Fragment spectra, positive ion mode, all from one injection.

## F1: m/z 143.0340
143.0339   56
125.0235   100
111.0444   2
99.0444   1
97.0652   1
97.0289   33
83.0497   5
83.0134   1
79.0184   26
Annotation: Ion formula C6H7O4+; adduct and structure open. (p = 1.00). Retention time: 449 s.
Peaks: 79.0184 C5H3O+ (CH2O2 + H2O lost); 97.0289 C5H5O2+ (CH2O2 lost); 125.0235 C6H5O3+ (H2O lost); 143.0339 C6H7O4+ (precursor)

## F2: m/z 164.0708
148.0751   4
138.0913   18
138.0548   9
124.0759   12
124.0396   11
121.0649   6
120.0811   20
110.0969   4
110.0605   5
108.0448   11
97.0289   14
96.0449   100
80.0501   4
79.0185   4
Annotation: Ion formula C9H10NO2+; adduct and structure open. (p = 0.93). Retention time: 496 s.
Peaks: 79.0185 C5H3O+ (C4H7NO lost); 96.0449 C5H6NO+ (C4H4O lost); 97.0289 C5H5O2+ (C4H5N lost); 108.0448 C6H6NO+ (C3H4O lost); 110.0605 C6H8NO+ (C3H2O lost); 120.0811 C8H10N+ (CO2 lost); 121.0649 C8H9O+ (HNCO lost); 124.0396 C6H6NO2+ (C3H4 lost); 138.0548 C7H8NO2+ (C2H2 lost)

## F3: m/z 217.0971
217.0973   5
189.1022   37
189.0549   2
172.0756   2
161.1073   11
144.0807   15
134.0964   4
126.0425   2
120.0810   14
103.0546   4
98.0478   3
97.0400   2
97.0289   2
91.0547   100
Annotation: Ion formula C12H13N2O2+; adduct and structure open. (p = 1.00). Retention time: 515 s.
Peaks: 91.0547 C7H7+; 120.0810 C8H10N+ (C4H3NO2 lost); 144.0807 C10H10N+ (C2H3NO2 lost); 161.1073 C10H13N2+ (C2O2 lost); 189.1022 C11H13N2O+ (CO lost); 217.0973 C12H13N2O2+ (precursor)

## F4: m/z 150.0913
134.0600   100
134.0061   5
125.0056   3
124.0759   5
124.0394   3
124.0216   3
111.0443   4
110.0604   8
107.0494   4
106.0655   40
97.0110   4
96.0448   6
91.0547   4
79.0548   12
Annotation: Ion formula C9H12NO+; adduct and structure open. (p = 1.00). Retention time: 531 s.
Peaks: 79.0548 C6H7+ (C3H5NO lost); 96.0448 C5H6NO+ (C4H6 lost); 106.0655 C7H8N+ (C2H4O lost); 110.0604 C6H8NO+ (C3H4 lost); 124.0759 C7H10NO+ (C2H2 lost); 134.0600 C8H8NO+ (CH4 lost)

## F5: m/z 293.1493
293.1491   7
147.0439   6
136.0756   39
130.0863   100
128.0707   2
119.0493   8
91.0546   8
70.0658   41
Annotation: Ion C15H21N2O4+, likely [M+H]+ of C15H20N2O4; structure open. Class: Carboxylic acids and derivatives. (p = 0.96). Retention time: 460 s.
Peaks: 70.0658 C4H8N+; 91.0546 C7H7+; 119.0493 C8H7O+; 130.0863 C6H12NO2+; 136.0756 C8H10NO+; 147.0439 C9H7O2+; 293.1491 C15H21N2O4+ (precursor)

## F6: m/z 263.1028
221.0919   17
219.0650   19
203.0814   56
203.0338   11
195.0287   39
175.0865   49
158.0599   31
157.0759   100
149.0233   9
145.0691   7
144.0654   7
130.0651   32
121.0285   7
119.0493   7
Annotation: Ion C13H15N2O4+, likely [M+H]+ of C13H14N2O4; structure open. (p = 0.87). Retention time: 524 s.
Peaks: 119.0493 C8H7O+; 121.0285 C7H5O2+; 130.0651 C9H8N+; 144.0654 C6H10NO3+; 149.0233 C8H5O3+; 157.0759 C10H9N2+; 158.0599 C10H8NO+; 175.0865 C10H11N2O+ (C3H4O3 lost); 203.0338 C11H7O4+ (C2H8N2 lost); 203.0814 C11H11N2O2+ (C2H4O2 lost); 219.0650 C12H11O4+ (CH4N2 lost); 221.0919 C11H13N2O3+ (C2H2O lost)

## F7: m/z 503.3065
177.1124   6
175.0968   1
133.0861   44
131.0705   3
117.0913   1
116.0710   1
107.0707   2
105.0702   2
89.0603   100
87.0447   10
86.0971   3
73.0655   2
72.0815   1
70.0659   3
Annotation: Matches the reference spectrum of undecaethylene glycol. Formula C22H46O12, ion [M+H]+, structure O(CCOCCO)CCOCCOCCOCCOCCOCCOCCOCCOCCO. Compound class: Organic oxygen compounds > Organooxygen compounds. Retention time: 502 s.
Peaks: 87.0447 C4H7O2+; 89.0603 C4H9O2+ from *CCOCCO; 107.0707 C4H11O3+ from *OCCOCCO; 117.0913 C6H13O2+; 131.0705 C6H11O3+; 133.0861 C6H13O3+ from *CCOCCOCCO; 175.0968 C8H15O4+; 177.1124 C8H17O4+ from *CCOCCOCCOCCO

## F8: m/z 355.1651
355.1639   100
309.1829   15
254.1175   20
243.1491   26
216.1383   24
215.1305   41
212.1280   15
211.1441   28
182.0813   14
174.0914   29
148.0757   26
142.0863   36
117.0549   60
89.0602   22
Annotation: Ion C20H23N2O4+, likely [M+H]+ of C20H22N2O4; structure open. (p = 0.72). Retention time: 503 s.
Peaks: 117.0549 C5H9O3+; 142.0863 C7H12NO2+; 148.0757 C9H10NO+; 174.0914 C11H12NO+; 182.0813 C9H12NO3+; 212.1280 C11H18NO3+; 215.1305 C14H17NO+•; 216.1383 C14H18NO+; 243.1491 C15H19N2O+; 254.1175 C16H16NO2+; 355.1639 C20H23N2O4+ (precursor)

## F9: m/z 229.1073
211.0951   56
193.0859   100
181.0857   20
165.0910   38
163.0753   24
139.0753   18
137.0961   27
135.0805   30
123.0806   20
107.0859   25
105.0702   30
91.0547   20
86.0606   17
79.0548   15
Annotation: Ion C11H17O5+, likely [M+H]+ of C11H16O5; structure open. (p = 0.98). Retention time: 495 s.
Peaks: 79.0548 C6H7+; 91.0547 C7H7+; 105.0702 C8H9+; 107.0859 C8H11+; 123.0806 C8H11O+; 135.0805 C9H11O+ (C2H6O4 lost); 137.0961 C9H13O+ (C2H4O4 lost); 139.0753 C8H11O2+ (C3H6O3 lost); 163.0753 C10H11O2+ (CH6O3 lost); 165.0910 C10H13O2+ (CH2O2 + H2O lost); 181.0857 C10H13O3+ (CH4O2 lost); 193.0859 C11H13O3+ (2 H2O lost)

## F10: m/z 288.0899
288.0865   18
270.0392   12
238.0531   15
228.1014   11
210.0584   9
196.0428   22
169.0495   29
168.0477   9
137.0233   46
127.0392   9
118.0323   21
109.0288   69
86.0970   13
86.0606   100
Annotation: Ion formula C12H18NO5S+; adduct and structure open. (p = 0.91). Retention time: 514 s.
Peaks: 86.0606 C4H8NO+; 86.0970 C5H12N+; 109.0288 C6H5O2+; 118.0323 C4H8NOS+; 127.0392 C6H7O3+; 137.0233 C7H5O3+; 168.0477 C8H10NOS+; 169.0495 C8H9O4+; 196.0428 C9H10NO2S+ (C3H8O3 lost); 210.0584 C10H12NO2S+ (C2H6O3 lost); 238.0531 C11H12NO3S+ (CH6O2 lost)

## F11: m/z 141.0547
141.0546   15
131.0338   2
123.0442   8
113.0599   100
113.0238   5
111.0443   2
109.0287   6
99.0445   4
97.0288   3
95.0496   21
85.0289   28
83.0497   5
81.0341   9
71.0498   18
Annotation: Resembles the [M+H]+ spectrum of 4-Hydroxy-6-methyl-2-pyrone (Cc1cc(O)cc(=O)o1, m/z 127.0390); the precursor differs by +CH2. So [M+H]+ of C7H8O3. Most simply one more CH2 (methylated form or homolog), position undetermined. The scaffold is a hypothesis. Retention time: 456 s.
Peaks: 71.0498 C4H7O+ (C3H2O2 lost); 81.0341 C5H5O+ (C2H4O2 lost); 85.0289 C4H5O2+ (C3H4O lost); 95.0496 C6H7O+ (CH2O2 lost); 99.0445 C5H7O2+ (C2H2O lost); 109.0287 C6H5O2+ (CH4O lost); 113.0599 C6H9O2+ (CO lost); 123.0442 C7H7O2+ (H2O lost); 141.0546 C7H9O3+ (precursor)

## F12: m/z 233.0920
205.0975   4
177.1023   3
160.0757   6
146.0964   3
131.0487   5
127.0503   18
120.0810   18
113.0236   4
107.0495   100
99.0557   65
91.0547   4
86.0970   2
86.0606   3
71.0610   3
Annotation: Ion formula C12H13N2O3+; adduct and structure open. (p = 0.98). Retention time: 466 s.
Peaks: 91.0547 C7H7+; 99.0557 C4H7N2O+; 107.0495 C7H7O+; 113.0236 C5H5O3+; 120.0810 C8H10N+; 127.0503 C5H7N2O2+; 131.0487 C9H7O+; 160.0757 C10H10NO+ (C2H3NO2 lost); 205.0975 C11H13N2O2+ (CO lost)

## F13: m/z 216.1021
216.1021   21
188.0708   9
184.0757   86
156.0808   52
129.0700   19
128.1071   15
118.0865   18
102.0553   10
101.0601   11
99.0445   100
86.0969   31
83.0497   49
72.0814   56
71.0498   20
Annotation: Level 4: C13H14NO2+. Retention time: 508 s.
Peaks: 71.0498 C4H7O+; 83.0497 C5H7O+; 99.0445 C5H7O2+; 101.0601 C5H9O2+; 102.0553 C4H8NO2+; 129.0700 C10H9+ (C3H5NO2 lost); 156.0808 C11H10N+ (C2H4O2 lost); 184.0757 C12H10NO+ (CH4O lost); 188.0708 C11H10NO2+ (C2H4 lost); 216.1021 C13H14NO2+ (precursor)

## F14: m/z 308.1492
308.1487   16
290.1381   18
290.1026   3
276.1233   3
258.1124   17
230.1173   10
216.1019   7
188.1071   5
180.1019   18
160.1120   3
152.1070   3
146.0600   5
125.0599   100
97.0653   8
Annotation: Ion C16H22NO5+, likely [M+H]+ of C16H21NO5; structure open. (p = 0.84). Retention time: 497 s.
Peaks: 97.0653 C6H9O+; 125.0599 C7H9O2+; 146.0600 C9H8NO+; 180.1019 C10H14NO2+; 188.1071 C12H14NO+; 216.1019 C13H14NO2+ (C3H8O3 lost); 230.1173 C14H16NO2+ (C2H6O3 lost); 258.1124 C15H16NO3+ (CH6O2 lost); 308.1487 C16H22NO5+ (precursor)

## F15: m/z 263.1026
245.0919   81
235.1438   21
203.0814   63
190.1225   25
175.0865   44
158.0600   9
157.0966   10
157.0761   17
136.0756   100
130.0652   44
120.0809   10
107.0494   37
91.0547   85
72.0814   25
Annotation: Ion C13H15N2O4+, likely [M+H]+ of C13H14N2O4; structure open. (p = 0.95). Retention time: 500 s.
Peaks: 72.0814 C4H10N+; 91.0547 C7H7+; 107.0494 C7H7O+; 120.0809 C8H10N+; 130.0652 C9H8N+; 136.0756 C8H10NO+; 157.0761 C10H9N2+; 158.0600 C10H8NO+; 175.0865 C10H11N2O+ (C3H4O3 lost); 203.0814 C11H11N2O2+ (C2H4O2 lost); 245.0919 C13H13N2O3+ (H2O lost)
Chance of each structure for C13H14N2O4 [M+H]+: O=C(O)CC1NC(=O)C(Cc2ccccc2)NC1=O, p=0.20; none of these, p=0.80

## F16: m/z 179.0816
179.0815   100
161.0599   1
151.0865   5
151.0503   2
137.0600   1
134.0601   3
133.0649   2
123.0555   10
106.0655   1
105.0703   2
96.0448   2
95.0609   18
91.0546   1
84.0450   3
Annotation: Ion formula C9H11N2O2+; adduct and structure open. (p = 0.98). Retention time: 460 s.
Peaks: 84.0450 C4H6NO+ (C5H5NO lost); 91.0546 C7H7+ (C2H4N2O2 lost); 95.0609 C5H7N2+ (C4H4O2 lost); 96.0448 C5H6NO+ (C4H5NO lost); 105.0703 C8H9+ (CH2N2O2 lost); 106.0655 C7H8N+ (C2H3NO2 lost); 123.0555 C6H7N2O+ (C3H4O lost); 134.0601 C8H8NO+ (CH3NO lost); 137.0600 C8H9O2+ (CH2N2 lost); 151.0503 C7H7N2O2+ (C2H4 lost); 151.0865 C8H11N2O+ (CO lost); 179.0815 C9H11N2O2+ (precursor)

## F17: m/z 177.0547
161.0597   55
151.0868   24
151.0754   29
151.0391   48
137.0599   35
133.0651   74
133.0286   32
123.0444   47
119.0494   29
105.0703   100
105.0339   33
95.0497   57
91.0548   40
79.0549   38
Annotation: Ion formula C10H9O3+; adduct and structure open. (p = 1.00). Retention time: 467 s.
Peaks: 79.0549 C6H7+ (C4H2O3 lost); 91.0548 C7H7+ (C3H2O3 lost); 95.0497 C6H7O+ (C4H2O2 lost); 105.0339 C7H5O+ (C3H4O2 lost); 105.0703 C8H9+ (C2O3 lost); 119.0494 C8H7O+ (C2H2O2 lost); 123.0444 C7H7O2+ (C3H2O lost); 133.0286 C8H5O2+ (C2H4O lost); 133.0651 C9H9O+ (CO2 lost); 151.0391 C8H7O3+ (C2H2 lost)

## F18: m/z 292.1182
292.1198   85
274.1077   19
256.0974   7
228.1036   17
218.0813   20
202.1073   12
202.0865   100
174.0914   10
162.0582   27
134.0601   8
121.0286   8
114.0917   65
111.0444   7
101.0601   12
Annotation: Ion formula C15H18NO5+; adduct and structure open. (p = 0.99). Retention time: 486 s.
Peaks: 101.0601 C5H9O2+; 111.0444 C6H7O2+; 114.0917 C6H12NO+; 121.0286 C7H5O2+; 134.0601 C8H8NO+; 174.0914 C11H12NO+; 202.0865 C12H12NO2+ (C3H6O3 lost); 218.0813 C12H12NO3+ (C3H6O2 lost); 256.0974 C15H14NO3+ (2 H2O lost); 274.1077 C15H16NO4+ (H2O lost); 292.1198 C15H18NO5+ (precursor)

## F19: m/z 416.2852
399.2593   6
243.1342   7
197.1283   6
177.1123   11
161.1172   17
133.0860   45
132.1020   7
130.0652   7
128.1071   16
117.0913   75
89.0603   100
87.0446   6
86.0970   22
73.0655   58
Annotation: Ion formula C18H42NO9+; adduct and structure open. Class: Organooxygen compounds. (p = 1.00). Retention time: 522 s.
Peaks: 73.0655 C4H9O+; 87.0446 C4H7O2+; 89.0603 C4H9O2+; 117.0913 C6H13O2+; 133.0860 C6H13O3+; 161.1172 C8H17O3+; 177.1123 C8H17O4+; 399.2593 C18H39O9+ (NH3 lost)

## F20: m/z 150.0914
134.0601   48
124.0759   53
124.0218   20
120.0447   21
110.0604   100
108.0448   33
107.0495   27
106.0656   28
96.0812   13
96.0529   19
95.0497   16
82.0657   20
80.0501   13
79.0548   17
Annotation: Ion formula C9H12NO+; adduct and structure open. (p = 0.98). Retention time: 498 s.
Peaks: 79.0548 C6H7+ (C3H5NO lost); 80.0501 C5H6N+ (C4H6O lost); 82.0657 C5H8N+ (C4H4O lost); 95.0497 C6H7O+ (C3H5N lost); 96.0812 C6H10N+ (C3H2O lost); 106.0656 C7H8N+ (C2H4O lost); 107.0495 C7H7O+ (C2H5N lost); 108.0448 C6H6NO+ (C3H6 lost); 110.0604 C6H8NO+ (C3H4 lost); 120.0447 C7H6NO+ (C2H6 lost); 124.0759 C7H10NO+ (C2H2 lost); 134.0601 C8H8NO+ (CH4 lost)

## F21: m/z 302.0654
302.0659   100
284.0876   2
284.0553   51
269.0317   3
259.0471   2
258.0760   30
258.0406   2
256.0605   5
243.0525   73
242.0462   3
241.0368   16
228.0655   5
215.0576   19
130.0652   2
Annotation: Ion C15H12NO6+, likely [M+H]+ of C15H11NO6; structure open. (p = 0.97). Retention time: 519 s.
Peaks: 215.0576 C12H9NO3+•; 228.0655 C13H10NO3+ (C2H2O3 lost); 241.0368 C13H7NO4+•; 243.0525 C13H9NO4+•; 256.0605 C14H10NO4+ (CH2O2 lost); 258.0760 C14H12NO4+ (CO2 lost); 284.0553 C15H10NO5+ (H2O lost); 302.0659 C15H12NO6+ (precursor)
Chance of each structure for C15H11NO6 [M+H]+: COc1c(O)cc2oc3cc(C)ncc3c(=O)c2c1C(=O)O, p=0.25; none of these, p=0.75

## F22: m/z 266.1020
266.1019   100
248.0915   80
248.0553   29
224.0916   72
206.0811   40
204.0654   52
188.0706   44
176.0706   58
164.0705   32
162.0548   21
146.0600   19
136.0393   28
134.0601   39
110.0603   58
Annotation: Ion formula C13H16NO5+; adduct and structure open. (p = 1.00). Retention time: 482 s.
Peaks: 110.0603 C6H8NO+; 134.0601 C8H8NO+; 136.0393 C7H6NO2+; 146.0600 C9H8NO+; 162.0548 C9H8NO2+; 164.0705 C9H10NO2+; 176.0706 C10H10NO2+ (C3H6O3 lost); 188.0706 C11H10NO2+ (C2H6O3 lost); 204.0654 C11H10NO3+ (C2H6O2 lost); 206.0811 C11H12NO3+ (C2H4O2 lost); 224.0916 C11H14NO4+ (C2H2O lost); 248.0915 C13H14NO4+ (H2O lost); 266.1019 C13H16NO5+ (precursor)

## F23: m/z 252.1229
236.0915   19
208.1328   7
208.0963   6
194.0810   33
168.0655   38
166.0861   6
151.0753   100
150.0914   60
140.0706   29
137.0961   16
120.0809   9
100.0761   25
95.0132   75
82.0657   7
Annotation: Ion formula C13H18NO4+; adduct and structure open. (p = 0.97). Retention time: 535 s.
Peaks: 82.0657 C5H8N+; 95.0132 C5H3O2+; 100.0761 C5H10NO+; 120.0809 C8H10N+; 137.0961 C9H13O+; 140.0706 C7H10NO2+; 150.0914 C9H12NO+; 151.0753 C9H11O2+; 166.0861 C9H12NO2+ (C4H6O2 lost); 168.0655 C8H10NO3+ (C5H8O lost); 194.0810 C10H12NO3+ (C3H6O lost); 208.1328 C12H18NO2+ (CO2 lost); 236.0915 C12H14NO4+ (CH4 lost)

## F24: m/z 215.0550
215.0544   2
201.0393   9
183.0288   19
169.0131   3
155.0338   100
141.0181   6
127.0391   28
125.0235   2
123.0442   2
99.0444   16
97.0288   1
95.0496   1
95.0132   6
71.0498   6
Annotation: Ion C9H11O6+, likely [M+H]+ of C9H10O6; structure open. (p = 0.95). Retention time: 466 s.
Peaks: 71.0498 C4H7O+; 95.0132 C5H3O2+; 99.0444 C5H7O2+; 127.0391 C6H7O3+ (C3H4O3 lost); 141.0181 C6H5O4+ (C3H6O2 lost); 155.0338 C7H7O4+ (C2H4O2 lost); 183.0288 C8H7O5+ (CH4O lost); 201.0393 C8H9O6+ (CH2 lost); 215.0544 C9H11O6+ (precursor)
Chance of each structure for C9H10O6 [M+H]+: COC(=O)CC1OC(=O)C=C1C(=O)OC, p=0.20; COC(=O)C1=C(C(=O)OC)C1C(=O)OC (in silico), p=0.07; COC(=O)C=C1OC(=O)C(OC)=C1OC (in silico), p=0.06; COC(=O)c1ccc(C(O)C(=O)OC)o1, p=0.06; COC(=O)C1=C(O)C(O)=C(C(=O)OC)C1, p=0.04; none of these, p=0.57

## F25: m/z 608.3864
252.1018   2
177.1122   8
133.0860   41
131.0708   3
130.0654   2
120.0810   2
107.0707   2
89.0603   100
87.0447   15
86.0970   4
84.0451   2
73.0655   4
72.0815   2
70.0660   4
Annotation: Tentative: HO-PEG13-OH (C26H54O14, [M+NH4]+), OCCOCCOCCOCCOCCOCCOCCOCCOCCOCCOCCOCCOCCO, or a close isomer. Retention time: 511 s.
Peaks: 73.0655 C4H9O+; 87.0447 C4H7O2+; 89.0603 C4H9O2+; 133.0860 C6H13O3+; 177.1122 C8H17O4+

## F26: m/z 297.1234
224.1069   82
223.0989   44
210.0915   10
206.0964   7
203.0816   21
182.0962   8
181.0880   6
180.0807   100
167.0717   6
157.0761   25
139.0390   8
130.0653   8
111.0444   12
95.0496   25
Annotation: Ion C17H17N2O3+, likely [M+H]+ of C17H16N2O3; structure open. Class: Harmala alkaloids. (p = 0.98). Retention time: 520 s.
Peaks: 95.0496 C6H7O+; 111.0444 C6H7O2+; 130.0653 C9H8N+; 139.0390 C7H7O3+; 157.0761 C10H9N2+; 180.0807 C13H10N+; 182.0962 C13H12N+; 203.0816 C11H11N2O2+ (C6H6O lost); 206.0964 C15H12N+ (C2H5NO3 lost); 210.0915 C14H12NO+ (C3H5NO2 lost); 223.0989 C15H13NO+•; 224.1069 C15H14NO+ (C2H3NO2 lost)
Chance of each structure for C17H16N2O3 [M+H]+: Cc1ccc(C2NC(C(=O)O)Cc3c2[nH]c2ccccc32)o1 (in silico), p=0.16; none of these, p=0.84

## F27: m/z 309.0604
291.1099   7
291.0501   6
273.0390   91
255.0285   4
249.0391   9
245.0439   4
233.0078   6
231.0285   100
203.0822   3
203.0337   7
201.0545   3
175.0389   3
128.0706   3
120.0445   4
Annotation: Ion C14H13O8+, likely [M+H]+ of C14H12O8; structure open. (p = 0.96). Retention time: 523 s.
Peaks: 203.0337 C11H7O4+; 231.0285 C12H7O5+ (C2H6O3 lost); 249.0391 C12H9O6+ (C2H4O2 lost); 273.0390 C14H9O6+ (2 H2O lost); 291.0501 C14H11O7+ (H2O lost)

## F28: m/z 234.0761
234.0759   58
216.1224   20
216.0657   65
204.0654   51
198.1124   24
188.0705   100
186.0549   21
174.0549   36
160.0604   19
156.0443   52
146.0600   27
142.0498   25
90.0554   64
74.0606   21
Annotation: Ion formula C12H12NO4+; adduct and structure open. (p = 0.99). Retention time: 479 s.
Peaks: 142.0498 C6H8NO3+ (C6H4O lost); 146.0600 C9H8NO+ (C3H4O3 lost); 156.0443 C10H6NO+ (C2H6O3 lost); 174.0549 C10H8NO2+ (C2H4O2 lost); 186.0549 C11H8NO2+ (CH4O2 lost); 188.0705 C11H10NO2+ (CH2O2 lost); 204.0654 C11H10NO3+ (CH2O lost); 216.0657 C12H10NO3+ (H2O lost); 234.0759 C12H12NO4+ (precursor)

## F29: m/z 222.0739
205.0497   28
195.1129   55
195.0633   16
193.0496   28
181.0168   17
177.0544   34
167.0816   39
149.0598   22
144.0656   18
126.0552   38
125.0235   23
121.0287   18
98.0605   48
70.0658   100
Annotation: Ion formula C9H13NNaO4+; adduct and structure open. Class: Carboxylic acids and derivatives. This ion alone may not settle the call. (p = 0.97). Retention time: 460 s.
Peaks: 70.0658 C4H8N+; 98.0605 C5H8NO+; 121.0287 C7H5O2+; 125.0235 C6H5O3+ (C3H8NNaO lost); 126.0552 C6H8NO2+ (C3H5NaO2 lost); 144.0656 C6H10NO3+ (C3H3NaO lost); 149.0598 C9H9O2+ (H4NNaO2 lost); 195.0633 C8H12NaO4+ (HCN lost)

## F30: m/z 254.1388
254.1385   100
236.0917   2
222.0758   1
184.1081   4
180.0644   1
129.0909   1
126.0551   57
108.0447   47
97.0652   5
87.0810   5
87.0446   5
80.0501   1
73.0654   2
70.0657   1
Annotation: Ion formula C13H20NO4+; adduct and structure open. (p = 0.99). Retention time: 470 s.
Peaks: 87.0446 C4H7O2+; 87.0810 C5H11O+; 97.0652 C6H9O+; 108.0447 C6H6NO+; 126.0551 C6H8NO2+; 254.1385 C13H20NO4+ (precursor)

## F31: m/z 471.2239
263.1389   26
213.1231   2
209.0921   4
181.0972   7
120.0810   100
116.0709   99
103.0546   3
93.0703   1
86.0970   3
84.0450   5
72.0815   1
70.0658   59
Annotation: Ion C24H31N4O6+, likely [M+H]+ of C24H30N4O6; structure open. Class: Polypeptides. (p = 0.95). Retention time: 533 s.
Peaks: 70.0658 C4H8N+; 84.0450 C4H6NO+; 116.0709 C5H10NO2+; 120.0810 C8H10N+; 181.0972 C9H13N2O2+; 263.1389 C14H19N2O3+
Chance of each structure: O=C1CCC(C(=O)N2CCCC2C(=O)NC(Cc2ccccc2)C(=O)N2CCCC2C(=O)O)N1 as [M+H]+ (in silico), p=0.07; O=C1CCC(C(=O)N2CCCC2C(=O)N2CCCC2C(=O)NC(Cc2ccccc2)C(=O)O)N1 as [M+H]+ (in silico), p=0.05; NC(CCC(=O)O)C(=O)N1CCCC1C(=O)NC(Cc1ccccc1)C(=O)N1CCCC1C(=O)O as [M+H-H2O]+ (in silico), p=0.03; none of these, p=0.85

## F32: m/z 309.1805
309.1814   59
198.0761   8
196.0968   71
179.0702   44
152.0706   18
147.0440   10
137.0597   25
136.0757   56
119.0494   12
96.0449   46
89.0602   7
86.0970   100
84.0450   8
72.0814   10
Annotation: Ion C16H25N2O4+, likely [M+H]+ of C16H24N2O4; structure open. Class: Carboxylic acids and derivatives. (p = 0.94). Retention time: 481 s.
Peaks: 72.0814 C4H10N+; 84.0450 C4H6NO+; 86.0970 C5H12N+; 96.0449 C5H6NO+; 119.0494 C8H7O+; 136.0757 C8H10NO+; 137.0597 C8H9O2+; 147.0440 C9H7O2+; 152.0706 C8H10NO2+; 179.0702 C10H11O3+; 196.0968 C10H14NO3+; 198.0761 C9H12NO4+; 309.1814 C16H25N2O4+ (precursor)
Chance of each structure for C16H24N2O4 [M+H]+: COC(=O)C(Cc1ccc(O)cc1)NC(=O)C(N)CC(C)C, p=0.30; none of these, p=0.70

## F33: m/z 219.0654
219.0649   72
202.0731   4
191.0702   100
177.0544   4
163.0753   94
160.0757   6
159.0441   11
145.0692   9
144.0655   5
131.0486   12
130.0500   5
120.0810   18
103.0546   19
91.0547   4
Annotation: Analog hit: Bergaptol | O=c1ccc2c(O)c3ccoc3cc2o1 | [M+H]+ | delta +16.0313 | +CH4. So [M+H]+ of C12H10O4. The scaffold is a hypothesis. Retention time: 501 s.
Peaks: 91.0547 C7H7+; 103.0546 C8H7+; 131.0486 C9H7O+ (C3H4O3 lost); 159.0441 C10H7O2+ (C2H4O2 lost); 163.0753 C10H11O2+ (C2O2 lost); 191.0702 C11H11O3+ (CO lost); 219.0649 C12H11O4+ (precursor)

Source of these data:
Study organism: Streptomyces
Acquired on: Q Exactive
Study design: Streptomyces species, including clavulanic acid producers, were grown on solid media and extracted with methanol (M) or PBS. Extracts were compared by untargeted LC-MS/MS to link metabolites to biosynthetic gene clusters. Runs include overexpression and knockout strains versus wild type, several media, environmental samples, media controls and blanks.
This injection: genotype: wild type; extract: methanol
Project: Comparative genomics metabolomics analysis of Streptomyces species
Tags: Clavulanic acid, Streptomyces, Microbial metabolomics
